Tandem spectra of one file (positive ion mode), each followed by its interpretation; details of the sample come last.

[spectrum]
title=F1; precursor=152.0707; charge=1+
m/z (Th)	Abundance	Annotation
43.0163	10	C2H3O+
52.0311	14
58.0654	10
65.0388	36	C5H5+ (C3H5NO2 lost)
77.0393	36	C6H5+ (C2H5NO2 lost)
80.0506	15	C5H6N+ (C3H4O2 lost)
93.0578	100
107.0337	33
108.0438	22	C6H6NO+ (C2H4O lost)
109.0521	42
Assignment: The ion is C8H10NO2+. (p = 1.00). It comes off at 1.1 min.

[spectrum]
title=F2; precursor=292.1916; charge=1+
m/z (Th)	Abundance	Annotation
97.1017	8
136.0386	6	C7H6NO2+
137.1328	7
150.0561	8	C8H8NO2+
154.0498	48	C7H8NO3+
162.0555	8	C9H8NO2+
168.0649	19	C8H10NO3+
196.0965	17	C10H14NO3+ (C7H12 lost)
222.1133	11	C12H16NO3+ (C5H10 lost)
292.1906	100	precursor
Assignment: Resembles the [M+H]+ spectrum of 2-hydroxy-6,6a,8,10-tetramethyl-6,7,8,9,10,10a-hexahydroisochromeno[4,3-c]pyridin-1-one (CC1CC(C)C2c3c(ccn(O)c3=O)OC(C)C2(C)C1, m/z 278.1751); the precursor differs by +CH2. So [M+H]+ of C17H25NO3. The scaffold is a hypothesis. It comes off at 2.6 min.

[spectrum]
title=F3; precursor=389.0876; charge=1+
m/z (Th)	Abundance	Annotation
147.0795	21	C10H11O+
189.0528	21	C11H9O3+
199.0758	43	C13H11O2+
205.0490	100	C11H9O4+
219.0286	81	C11H7O5+
227.0706	70	C14H11O3+
245.0806	100	C14H13O4+
255.0650	45	C15H11O4+
283.0614	80	C16H11O5+
301.0700	26	C16H13O6+ (C3H4O3 lost)
Assignment: Likely formula C19H16O9 ([M+H]+, ion C19H17O9+). (p = 0.91). It comes off at 1.3 min.

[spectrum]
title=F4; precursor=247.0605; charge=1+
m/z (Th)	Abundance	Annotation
117.0700	30	C9H9+
127.0536	17	C10H7+
135.0809	33
137.0246	20	C7H5O3+
145.0649	24	C10H9O+
163.0756	37	C10H11O2+ (C3O3 lost)
173.0609	45	C11H9O2+ (C2H2O3 lost)
191.0712	100	C11H11O3+ (C2O2 lost)
201.0551	24	C12H9O3+ (CH2O2 lost)
247.0597	29	precursor
Assignment: Likely formula C13H10O5 ([M+H]+, ion C13H11O5+). (p = 0.95). It comes off at 1.4 min.

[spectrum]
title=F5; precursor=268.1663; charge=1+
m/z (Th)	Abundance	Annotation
44.0560	3
69.0437	4
70.0643	14	C4H8N+
84.0800	8	C5H10N+
113.9632	4
125.0704	27	C6H9N2O+
181.1334	14	C10H17N2O+ (C3H5NO2 lost)
205.0488	5
209.1280	100	C11H17N2O2+ (C2H5NO lost)
226.1545	32	C11H20N3O2+ (C2H2O lost)
Assignment: Likely formula C13H21N3O3 ([M+H]+, ion C13H22N3O3+). Likely class: Carboxylic acids and derivatives. (p = 0.92). It comes off at 0.7 min.
Chance of each structure for C13H21N3O3 [M+H]+: 21% CC(=O)NCCCCC1NC(=O)C2CCCN2C1=O (in silico); 79% something else

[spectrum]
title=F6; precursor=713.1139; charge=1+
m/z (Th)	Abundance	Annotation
313.0717	13	C17H13O6+
339.0500	89	C18H11O7+
341.0301	18
353.0665	6
355.0811	6	C19H15O7+
383.0406	8
627.1070	8	C33H23O13+ (C3H2O3 lost)
653.0898	6	C34H21O14+ (C2H4O2 lost)
695.1025	100	C36H23O15+ (H2O lost)
696.1070	14
Assignment: The ion is C36H25O16+. (p = 0.90). It comes off at 2.5 min.

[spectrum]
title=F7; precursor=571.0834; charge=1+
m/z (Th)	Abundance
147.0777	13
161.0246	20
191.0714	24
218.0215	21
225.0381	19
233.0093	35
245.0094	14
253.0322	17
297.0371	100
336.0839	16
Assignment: Unknown. It comes off at 1.4 min.

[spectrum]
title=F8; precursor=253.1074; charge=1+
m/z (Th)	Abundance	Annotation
43.0185	51	C2H3O+
77.0386	20
91.0544	100	C7H7+
115.0547	97	C9H7+
116.0622	18
117.0699	49	C9H9+
121.0678	17
137.0971	24	C9H13O+
145.0685	19
191.0718	71	C11H11O3+ (C2H6O2 lost)
Assignment: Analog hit: 7,8-dihydroxy-3,5,7-trimethyl-8H-isochromen-6-one | CC1=CC2=C(C)C(=O)C(C)(O)C(O)C2=CO1 | [M+H]+ | delta +30.0106 | +CH2O. That gives C13H16O5 ([M+H]+). The link is tentative. It comes off at 2.1 min.

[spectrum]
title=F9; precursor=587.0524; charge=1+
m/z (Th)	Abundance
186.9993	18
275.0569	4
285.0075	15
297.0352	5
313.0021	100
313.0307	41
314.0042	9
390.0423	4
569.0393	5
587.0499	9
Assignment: Unassigned. It comes off at 1.4 min.

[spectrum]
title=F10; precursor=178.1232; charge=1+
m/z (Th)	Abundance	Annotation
58.0655	42	C3H8N+
91.0547	37	C7H7+ (C4H9NO lost)
101.9633	2
119.0492	69	C8H7O+ (C3H9N lost)
178.1229	100	precursor
Assignment: The ion is C11H16NO+. Likely class: Benzene and substituted derivatives. (p = 1.00). It comes off at 3.1 min.
Chance of each structure for C11H16NO [M]+: 34% (3-formylphenyl)methyl-trimethylazanium, C[N+](C)(C)Cc1cccc(C=O)c1; 27% (2-formylphenyl)methyl-trimethylazanium, C[N+](C)(C)Cc1ccccc1C=O; 16% trimethyl(phenacyl)azanium, C[N+](C)(C)CC(=O)c1ccccc1; 4% (4-formylphenyl)methyl-trimethylazanium, C[N+](C)(C)Cc1ccc(C=O)cc1; 19% something else

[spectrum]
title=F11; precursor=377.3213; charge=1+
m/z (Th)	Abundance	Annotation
57.0696	35	C4H9+
69.0696	100	C5H9+
81.0711	28	C6H9+
83.0847	42	C6H11+
157.1016	13	C12H13+
197.1336	12	C15H17+
199.1477	15	C15H19+
251.1781	23	C19H23+
252.1866	22
253.1962	19	C19H25+
Assignment: The ion is C28H41+. Likely class: Steroids and steroid derivatives. (p = 1.00). It comes off at 2.7 min.

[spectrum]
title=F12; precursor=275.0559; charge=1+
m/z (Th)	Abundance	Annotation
69.0337	12	C4H5O+
191.0713	46	C11H11O3+ (C3O3 lost)
201.0551	15	C12H9O3+ (C2H2O3 lost)
203.0704	9	C12H11O3+ (C2O3 lost)
219.0661	100	C12H11O4+ (C2O2 lost)
229.0501	30	C13H9O4+ (CH2O2 lost)
231.0662	30	C13H11O4+ (CO2 lost)
247.0609	74	C13H11O5+ (CO lost)
257.0456	63	C14H9O5+ (H2O lost)
275.0561	79	precursor
Assignment: Likely formula C14H10O6 ([M+H]+, ion C14H11O6+). (p = 0.71). It comes off at 1.4 min.
Chance of each structure for C14H10O6 [M+H]+: 6% 3,4,8,9-tetrahydroxy-1-methylbenzo[c]chromen-6-one, Cc1cc(O)c(O)c2oc(=O)c3cc(O)c(O)cc3c12; 4% 3,4,9,10-tetrahydroxy-8-methylbenzo[c]chromen-6-one, Cc1cc2c(=O)oc3c(O)c(O)ccc3c2c(O)c1O; 4% 1,2,3-trihydroxy-6-methoxyxanthen-9-one, COc1ccc2c(=O)c3c(O)c(O)c(O)cc3oc2c1; 86% something else

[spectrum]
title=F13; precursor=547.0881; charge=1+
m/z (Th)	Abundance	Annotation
314.0782	12
315.0848	18
341.0654	100	C18H13O7+
473.0848	14	C26H17O9+ (C2H2O3 lost)
485.0854	23	C27H17O9+ (CH2O3 lost)
491.0952	21	C26H19O10+ (C2O2 lost)
501.0839	29	C27H17O10+ (CH2O2 lost)
519.0915	32	C27H19O11+ (CO lost)
529.0759	21	C28H17O11+ (H2O lost)
547.0872	31	precursor
Assignment: Likely formula C28H18O12 ([M+H]+, ion C28H19O12+). (p = 0.96). It comes off at 2.3 min.
Chance of each structure for C28H18O12 [M+H]+: 21% CC1Cc2cc(O)c3c(c2C(=O)O1)C(=O)C(O)=C(C1=C(O)C(=O)c2c(c(O)cc4c2C(=O)OC(C)C4)C1=O)C3=O; 16% Bisnorxanthomegnin, CC1Cc2cc3c(c(O)c2C(=O)O1)C(O)=C(C1=C(O)c2c(cc4c(c2O)C(=O)OC(C)C4)C(=O)C1=O)C(=O)C3=O; 9% O=C1C=C(O)C(=C2C(=O)C(c3c(O)cc(O)c(-c4cc(O)cc(O)c4)c3O)=C2O)C(O)=C1c1cc(O)cc(O)c1; 54% something else

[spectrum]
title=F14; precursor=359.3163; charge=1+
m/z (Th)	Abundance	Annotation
57.0695	30	C4H9+
71.0863	41	C5H11+
81.0707	19	C6H9+
83.0858	16	C6H11+
85.1008	18	C6H13+
95.0862	23	C7H11+
97.1016	19	C7H13+
109.1020	23	C8H13+
267.2694	33	C18H35O+ (C3H8O3 lost)
341.3057	100	C21H41O3+ (H2O lost)
Assignment: C21H42O4, seen as [M+H]+: MG 18:0. Belongs to monoacylglycerol. It comes off at 2.6 min.

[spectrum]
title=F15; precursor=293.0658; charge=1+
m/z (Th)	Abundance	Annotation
69.0338	3
117.0699	8	C9H9+
145.0646	8	C10H9O+
147.0812	2
173.0603	34	C11H9O2+
175.0765	5	C11H11O2+
201.0547	32	C12H9O3+ (C2H4O4 lost)
203.0693	7	C12H11O3+ (C2H2O4 lost)
229.0495	100	C13H9O4+ (CH2O2 + H2O lost)
257.0446	14	C14H9O5+ (2 H2O lost)
Assignment: Likely formula C14H12O7 ([M+H]+, ion C14H13O7+). (p = 0.99). It comes off at 0.6 min.

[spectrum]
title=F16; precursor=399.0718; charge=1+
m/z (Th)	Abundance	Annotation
85.0277	31	C4H5O2+
191.0334	67	C10H7O4+
269.0436	35	C15H9O5+
287.0549	98	C15H11O6+
301.0698	36	C16H13O6+ (C4H2O3 lost)
311.0553	33	C17H11O6+ (C3H4O3 lost)
315.0508	51	C16H11O7+ (C4H4O2 lost)
325.0719	39	C18H13O6+ (C2H2O3 lost)
353.0646	32	C19H13O7+ (CH2O2 lost)
381.0598	100	C20H13O8+ (H2O lost)
Assignment: Likely formula C20H14O9 ([M+H]+, ion C20H15O9+). (p = 0.96). It comes off at 1.6 min.

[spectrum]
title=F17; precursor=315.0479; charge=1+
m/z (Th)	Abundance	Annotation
215.0109	5
250.8776	1
253.0479	100	C13H10NaO4+ (CH2O3 lost)
253.7530	2
254.0504	3
271.0573	48	C13H12NaO5+ (CO2 lost)
272.0623	2
297.0358	13	C14H10NaO6+ (H2O lost)
297.0771	1
315.0514	1
Assignment: Likely formula C14H12O7 ([M+Na]+, ion C14H12NaO7+). Another ion of the same compound would help confirm this. (p = 0.92). It comes off at 0.6 min.

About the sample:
Source: Penicillium phoeniceum
Instrument: 6545 Q-TOF LC/MS
Time: 11 days
Medium: CY90
Strain: CBS 249.31
Extract: diluted in acetonitrile
Genotype: wild type
Study: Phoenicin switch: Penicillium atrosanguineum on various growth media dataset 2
Keywords: Penicillium, phoenicin
Repository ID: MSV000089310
